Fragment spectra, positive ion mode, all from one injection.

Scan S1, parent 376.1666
strong (>30%): 300.1489 330.1602 [C18H21FN3O2+ loss of CH2O2]
medium (5-30%): 231.0945 257.1096 285.1298 [C18H18FO2+ loss of CH5N3O2] 315.1741 331.1617 344.1389 [C18H19FN3O3+ loss of CH4O] 348.1334 [C17H19FN3O4+ loss of C2H4] 376.1660 [C19H23FN3O4+ precursor]
Call: Likely formula C19H22FN3O4 ([M+H]+, ion C19H23FN3O4+). Likely class: Quinolines and derivatives. Observed at 187 s.
Candidates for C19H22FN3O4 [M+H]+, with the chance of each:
  CC[N+]1([O-])CCN(c2cc3c(cc2F)c(=O)c(C(=O)O)cn3C2CC2)CC1 0.38
  CC1CCc2c(N3CC[N+](C)([O-])CC3)c(F)cc3c(=O)c(C(=O)O)cn1c23 (in silico) 0.04
  none of these 0.58

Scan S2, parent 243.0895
strong (>30%): 172.0891 [C10H10N3+ loss of C2HNO2] 198.0673 [C11H8N3O+ loss of CH3NO] 216.0780 [C11H10N3O2+ loss of HCN] 243.0884 [C12H11N4O2+ precursor]
medium (5-30%): 145.0772 [C9H9N2+ loss of C3H2N2O2] 170.0744 173.0899 199.0710 200.0812 [C11H10N3O+ loss of HNCO] 217.0822
Call: [M+H]+ of lumichrome (C12H10N4O2); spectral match. Cc1cc2nc3nc(O)nc(O)c3nc2cc1C. Observed at 203 s.

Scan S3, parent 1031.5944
strong (>30%): 462.2660 463.2691
medium (5-30%): 337.2492 [C19H33N2O3+] 464.2652 480.2748 481.2785 498.2882
weak (<5%): 482.2787 499.2989 516.2999
Call: Ion formula C52H91N2O14S2+; adduct and structure open. Observed at 225 s.
Candidates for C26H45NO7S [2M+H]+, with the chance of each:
  Taurocholic acid, CC(CCC(=O)NCCS(=O)(=O)O)C1CCC2C3C(O)CC4CC(O)CCC4(C)C3CC(O)C12C 0.30
  CC1CC(O)CC2CC(O)C3C(CC(O)C4(C)C(C(C)CCC(=O)NCCS(=O)(=O)O)CCC34)C12 0.03
  none of these 0.67

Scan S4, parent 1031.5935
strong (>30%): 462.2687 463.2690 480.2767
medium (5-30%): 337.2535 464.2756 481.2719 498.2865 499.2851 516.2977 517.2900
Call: Ion formula C52H91N2O14S2+; adduct and structure open. Likely class: Steroids and steroid derivatives. Observed at 227 s.
Candidates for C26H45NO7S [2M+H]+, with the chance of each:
  Taurocholic acid, CC(CCC(=O)NCCS(=O)(=O)O)C1CCC2C3C(O)CC4CC(O)CCC4(C)C3CC(O)C12C 0.30
  CC1CC(O)CC2CC(O)C3C(CC(O)C4(C)C(C(C)CCC(=O)NCCS(=O)(=O)O)CCC34)C12 0.03
  none of these 0.67

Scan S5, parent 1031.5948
strong (>30%): 462.2645 [C29H36NO4+] 464.2805 478.2594 480.2770 481.2762 496.2732 498.2887 514.2803
medium (5-30%): 460.2495 479.2618
Call: Ion formula C52H91N2O14S2+; adduct and structure open. Likely class: Steroids and steroid derivatives. Observed at 247 s.

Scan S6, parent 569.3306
strong (>30%): 357.2769 [C24H37O2+]
medium (5-30%): 141.0197 [C6H5O4+] 175.1516 195.1420 201.1667 215.1817 [C16H23+] 247.1721 [C16H23O2+] 275.1979 339.2690 [C24H35O+] 358.2829
Call: [M+H]+, C30H48O10, CC(CCC(=O)O)C1CCC2C3C(O)CC4CC(OC5OC(C(=O)O)C(O)C(O)C5O)CCC4(C)C3CCC12C, 23-carboxy-7-hydroxy-24-norcholan-3-yl b-D-glucopyranosiduronic acid [level 2] Could also be CC(CCC(=O)O)C1CCC2C3CCC4CC(OC5OC(C(=O)O)C(O)C(O)C5O)CCC4(C)C3CC(O)C12C. Observed at 295 s.

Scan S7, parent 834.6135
strong (>30%): 355.2657 [C24H35O2+] 373.2725 [C24H37O3+]
medium (5-30%): 337.2495 355.0718 355.2115 [C19H31O6+] 356.2679 373.2061 [C15H33O10+] 374.2711 [C23H36NO3+] 426.3275 544.2667
Call: Ion formula C48H84NO10+; adduct and structure open. Observed at 298 s.

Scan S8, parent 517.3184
strong (>30%): 365.3197 383.3288 463.2864 [C27H43O4S+ loss of 3 H2O] 464.2893
medium (5-30%): 213.1653 [C16H21+] 227.1805 [C17H23+] 241.1951 [C18H25+] 255.2104 [C19H27+] 366.3231 384.3347
Call: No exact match. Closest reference: 5beta-Cholestane-3alpha,7alpha,12alpha,26-tetrol, CC(CO)CCCC(C)C1CCC2C3C(O)CC4CC(O)CCC4(C)C3CC(O)C12C ([M+H]+ 437.3625), shifted by +79.9568 (+O3S). Formula C27H48O7S, [M+H]+. The scaffold is a hypothesis. Observed at 322 s.

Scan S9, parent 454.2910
strong (>30%): 313.2726 [C19H37O3+ loss of C2H8NO4P]
medium (5-30%): 282.2798 [C18H36NO+ loss of C3H9O6P] 314.2767
weak (<5%): 155.0138 173.0220 216.0646 239.2353 283.2792 315.2782
Call: [M+H]+ of LPE 16:0, C21H44NO7P (rule-based lipid annotation). Observed at 349 s.

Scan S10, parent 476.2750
strong (>30%): 195.0067 313.2685 433.2327 [C19H39NaO7P+ loss of C2H5N]
medium (5-30%): 177.0010 314.2813 337.2789 353.2655 [C19H38NaO4+ loss of C2H6NO3P] 415.2250 [C19H37NaO6P+ loss of C2H7NO] 416.2240 434.2368
Call: C21H44NO7P, [M+Na]+: LPE 16:0 or an isomer (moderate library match). The spectrum gives chain length, not branching or attachment site. Observed at 351 s.

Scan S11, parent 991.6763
strong (>30%): 104.1125 184.0761 [C12H10NO+] 496.3385
medium (5-30%): 185.0784 459.2456 478.3008 497.3438 498.3444 518.3173
weak (<5%): 519.3138
Call: Ion formula C48H101N2O14P2+; adduct and structure open. Likely class: Glycerophospholipids. Observed at 354 s.

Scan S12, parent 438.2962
strong (>30%): 266.2839 [C18H36N+ loss of C3H9O6P]
medium (5-30%): 266.2239 267.2893 284.2954 [C18H38NO+ loss of C3H7O5P] 285.2936 438.2907
weak (<5%): 98.9881 155.0139 198.0512 268.2921
Call: Likely formula C21H44NO6P ([M+H]+, ion C21H45NO6P+). Observed at 360 s.

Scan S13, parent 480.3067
strong (>30%): 104.1112 184.0747 339.2853
medium (5-30%): 98.9825 109.1071 125.0019 185.0804 201.1673 240.0983 [C8H19NO5P+] 340.2870
Call: Ion formula C23H47NO7P+; adduct and structure open. Observed at 361 s.

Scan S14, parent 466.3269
strong (>30%): 294.3148 [C20H40N+ loss of C3H9O6P]
medium (5-30%): 155.0133 295.3192 312.3217
weak (<5%): 98.9877 147.1161 296.3276 313.3301 392.2915 448.3269
Call: Likely formula C23H48NO6P ([M+H]+, ion C23H49NO6P+). Observed at 391 s.
Candidates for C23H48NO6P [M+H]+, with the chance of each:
  CCCCCCCCC=CCCCCCCCCNCCOP(=O)(O)OCC(O)CO (in silico) 0.09
  none of these 0.91

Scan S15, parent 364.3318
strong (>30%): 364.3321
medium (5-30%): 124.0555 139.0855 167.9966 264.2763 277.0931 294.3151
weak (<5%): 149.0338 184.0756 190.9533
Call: No confident match or formula. Observed at 398 s.

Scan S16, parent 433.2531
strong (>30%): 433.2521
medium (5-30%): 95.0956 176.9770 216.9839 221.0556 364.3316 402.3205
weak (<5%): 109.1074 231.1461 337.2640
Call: Not annotated. Observed at 401 s.

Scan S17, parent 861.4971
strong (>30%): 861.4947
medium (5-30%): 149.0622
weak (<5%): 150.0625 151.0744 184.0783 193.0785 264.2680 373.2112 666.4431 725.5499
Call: Unassigned. Observed at 426 s.

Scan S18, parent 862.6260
strong (>30%): 264.2680 [C18H34N+]
medium (5-30%): 252.2705 [C17H34N+] 265.2698 282.2802 [C18H36NO+] 502.4989 [C34H64NO+] 520.5084 [C34H66NO2+] 521.5092 682.5546
weak (<5%): 503.4972 683.5663
Call: C46H87NO13, seen as [M+H]+: Hex2Cer 18:1;O2/16:0. Observed at 493 s.

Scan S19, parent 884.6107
strong (>30%): 884.6064
medium (5-30%): 184.0741 [C5H15NO4P+] 185.0852 266.9969 283.0174 [C15H8O4P+] 284.0208 365.1078 544.2634 601.5146 722.5455
Call: Fragments are those of a phosphatidylcholine. Mass fits PC 44:9, C52H86NO8P, as [M+H]+. Observed at 495 s.

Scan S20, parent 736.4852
strong (>30%): 184.0748
medium (5-30%): 111.1166 [C8H15+] 184.0220 185.0812 [C9H13O4+] 186.0646 211.1501 [C16H19+] 595.4614 596.4739 597.4689
weak (<5%): 135.0084
Call: Ion formula C41H71NO8P+; adduct and structure open. Likely class: Glycerophospholipids. Observed at 506 s.

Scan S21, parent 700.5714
strong (>30%): 184.0738 264.2680 [C18H34N+]
medium (5-30%): 252.2663 265.2716 282.2751 339.2854
weak (<5%): 185.0824 520.5129 521.5073 682.5657
Call: Head-group and chain ions give hexosylceramide: HexCer 18:1;O2/16:0, C40H77NO8, [M+H]+. Observed at 517 s.

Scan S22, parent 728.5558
strong (>30%): 184.0765 [C12H10NO+] 339.2859
medium (5-30%): 247.2433 [C18H31+] 340.2465 [C19H34NO4+] 340.2911 390.2747 [C20H41NO4P+]
weak (<5%): 125.0060 185.0816 320.8743 337.2662
Call: Ion formula C41H79NO7P+; adduct and structure open. Observed at 525 s.

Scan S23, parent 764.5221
strong (>30%): 184.0751 623.5018
medium (5-30%): 119.0919 147.1163 [C11H15+] 164.0119 [C4H7NO4P+] 203.1873 337.2692 620.4745 621.4901 624.5081
Call: Ion formula C43H75NO8P+; adduct and structure open. Observed at 529 s.

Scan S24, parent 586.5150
strong (>30%): 264.2675 [C18H34N+] 584.5019
medium (5-30%): 133.0138 148.0150 252.2630 265.2713 282.2789 [C18H36NO+] 283.2824
weak (<5%): 226.8820 252.2196
Call: Likely formula C38H67NO3 ([M+H]+, ion C38H68NO3+). Observed at 540 s.

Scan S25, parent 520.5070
strong (>30%): 264.2683 [C18H34N+]
medium (5-30%): 252.2674 [C17H34N+] 265.2741 282.2781 [C18H36NO+]
weak (<5%): 283.2880
Call: Head-group and chain ions give ceramide: Cer 18:1;O2/16:0, C34H67NO3, [M+H-H2O]+. Observed at 559 s.

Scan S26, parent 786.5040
strong (>30%): 164.0088 [C2H8NNaO4P+] 184.0756 [C12H10NO+] 645.4863 [C41H66NaO4+ loss of C2H8NO4P]
medium (5-30%): 120.9713 487.2239 [C25H37NaO6P+] 623.5018 624.5169 646.4848 743.4702 [C41H69NaO8P+ loss of C2H5N] 744.4535 [C40H68NNaO8P+ loss of C3H6]
Call: Ion formula C43H74NNaO8P+; adduct and structure open. Likely class: Glycerophospholipids. Observed at 574 s.

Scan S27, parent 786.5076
strong (>30%): 120.9702 [C2H2O4P+] 164.0113 184.0727 645.4875 646.4904 743.4651 [C41H69NaO8P+ loss of C2H5N]
medium (5-30%): 623.4971 624.5140 744.4710 786.5133 [C43H74NNaO8P+ precursor]
Call: Ion formula C43H74NNaO8P+; adduct and structure open. Observed at 596 s.

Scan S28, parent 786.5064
strong (>30%): 120.9719 164.0125 184.0750 623.5056 645.4893 646.4952 743.4656 [C41H69NaO8P+ loss of C2H5N]
medium (5-30%): 145.9987 [C2H6NNaO3P+] 744.4764 786.4949
Call: Ion formula C43H74NNaO8P+; adduct and structure open. Likely class: Glycerophospholipids. Observed at 602 s.

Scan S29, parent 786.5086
strong (>30%): 164.0127 184.0784 623.5031 645.4879 646.4908 743.4595 [C41H69NaO8P+ loss of C2H5N] 786.5073 [C43H74NNaO8P+ precursor]
medium (5-30%): 120.9701 [C2H2O4P+] 487.2233 [C25H37NaO6P+] 646.4487
Call: Ion formula C43H74NNaO8P+; adduct and structure open. Observed at 635 s.

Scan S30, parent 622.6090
strong (>30%): 264.2663
medium (5-30%): 252.2654 264.2144 265.2656 282.2789 [C18H36NO+] 540.0035
weak (<5%): 252.2111 283.2833 539.9620 604.5925
Call: Fragments are those of a ceramide. Mass fits Cer 18:1;O2/22:0, C40H79NO3, as [M+H]+. Observed at 688 s.

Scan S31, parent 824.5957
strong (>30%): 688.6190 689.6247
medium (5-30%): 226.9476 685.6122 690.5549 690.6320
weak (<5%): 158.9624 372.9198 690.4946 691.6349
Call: Unassigned. Observed at 719 s.

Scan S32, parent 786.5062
strong (>30%): 120.9696 [C2H2O4P+] 164.0110 184.0735 623.5028 645.4816 646.4849 743.4602 [C41H69NaO8P+ loss of C2H5N]
medium (5-30%): 226.9548 744.4672 786.4948
Call: Ion formula C43H74NNaO8P+; adduct and structure open. Observed at 728 s.

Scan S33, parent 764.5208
strong (>30%): 623.4986 624.5032
medium (5-30%): 95.0892 109.1055 117.0738 143.0899 239.2374 [C16H31O+] 313.2683 354.2755 [C17H41NO4P+] 625.5029
Call: PE 38:6, C43H74NO8P, [M+H]+; phosphatidylethanolamine by its class-specific fragments. Observed at 730 s.

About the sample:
Source given for the study: animalia
Acquired on: maXis
Preparation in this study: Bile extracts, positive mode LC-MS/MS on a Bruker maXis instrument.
Method: positive mode LC-MS/MS, maXis
Material: bile
Title: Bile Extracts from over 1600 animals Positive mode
